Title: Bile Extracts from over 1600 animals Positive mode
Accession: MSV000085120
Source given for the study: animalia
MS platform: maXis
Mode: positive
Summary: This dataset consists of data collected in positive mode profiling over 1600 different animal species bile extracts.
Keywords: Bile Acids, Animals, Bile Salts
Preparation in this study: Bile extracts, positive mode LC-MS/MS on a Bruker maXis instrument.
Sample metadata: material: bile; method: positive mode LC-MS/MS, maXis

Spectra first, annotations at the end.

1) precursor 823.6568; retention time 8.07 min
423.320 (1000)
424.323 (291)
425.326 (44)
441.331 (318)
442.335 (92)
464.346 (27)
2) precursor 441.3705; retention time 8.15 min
105.050 (29)
105.072 (33)
107.080 (66)
108.089 (22)
109.099 (28)
119.082 (61)
133.100 (177) C10H13+
145.095 (28)
147.112 (83)
149.137 (22)
159.077 (23)
159.117 (21)
161.130 (38)
183.079 (24)
185.059 (23)
189.161 (323) C14H21+
190.129 (22)
190.160 (84)
191.107 (22)
235.168 (1000) C15H23O2+
236.172 (193)
310.121 (22)
385.341 (21)
441.366 (86) C30H49O2+ precursor
3) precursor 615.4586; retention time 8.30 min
195.097 (32) C9H16NaO3+
216.919 (10)
221.116 (40)
235.135 (21) C14H19O3+
245.111 (9)
277.194 (9)
291.194 (14)
296.999 (10)
303.230 (14)
317.205 (39) C18H30NaO3+
319.212 (21) C16H31O6+
321.236 (13)
329.238 (9)
333.196 (9)
335.218 (359)
336.147 (9)
336.222 (73)
337.174 (11)
337.210 (11)
343.271 (9)
357.203 (16) C20H30NaO4+
365.244 (10)
370.279 (9)
440.310 (9)
598.459 (9)
613.296 (12)
613.424 (19)
615.459 (1000) C36H64NaO6+ precursor
4) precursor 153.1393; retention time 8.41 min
96.081 (94) C6H10N+
98.084 (33)
111.084 (40)
111.131 (46)
125.108 (126) C7H13N2+
136.093 (34)
138.119 (34)
153.138 (1000) C9H17N2+ precursor
5) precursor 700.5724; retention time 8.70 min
184.071 (58)
226.949 (32)
252.269 (138) C17H34N+
253.270 (30)
264.266 (1000) C18H34N+
265.272 (188)
266.275 (38)
282.279 (137) C18H36NO+
502.492 (36)
520.504 (82) C34H66NO2+
521.516 (27)
682.561 (22)
6) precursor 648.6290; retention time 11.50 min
252.264 (102)
253.276 (29)
264.267 (1000) C18H34N+
265.235 (44)
265.273 (157)
282.277 (222) C18H36NO+
283.281 (24)

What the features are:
1 (823.6568): The ion is C54H88NaO4+. Likely class: Steroids and steroid derivatives.
2 (441.3705): Likely formula C30H48O2 ([M+H]+, ion C30H49O2+).
Possible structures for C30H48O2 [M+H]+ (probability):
- Olean-12-en-28-oic acid, CC1(C)CCC2(C(=O)O)CCC3(C)C(=CCC4C5(C)CCCC(C)(C)C5CCC43C)C2C1, p=9%
- 11-oxo-beta-amyrin, CC1(C)CCC2(C)CCC3(C)C(=CC(=O)C4C5(C)CCC(O)C(C)(C)C5CCC43C)C2C1, p=5%
- other, p=86%
3 (615.4586): Likely formula C36H64O6 ([M+Na]+, ion C36H64NaO6+). Likely class: Fatty Acyls.
4 (153.1393): The ion is C9H17N2+.
5 (700.5724): [M+H]+ of HexCer 18:1;O2/16:0, C40H77NO8 (rule-based lipid annotation).
6 (648.6290): [M+H]+ of Cer 18:1;O2/24:1, C42H81NO3 (rule-based lipid annotation).
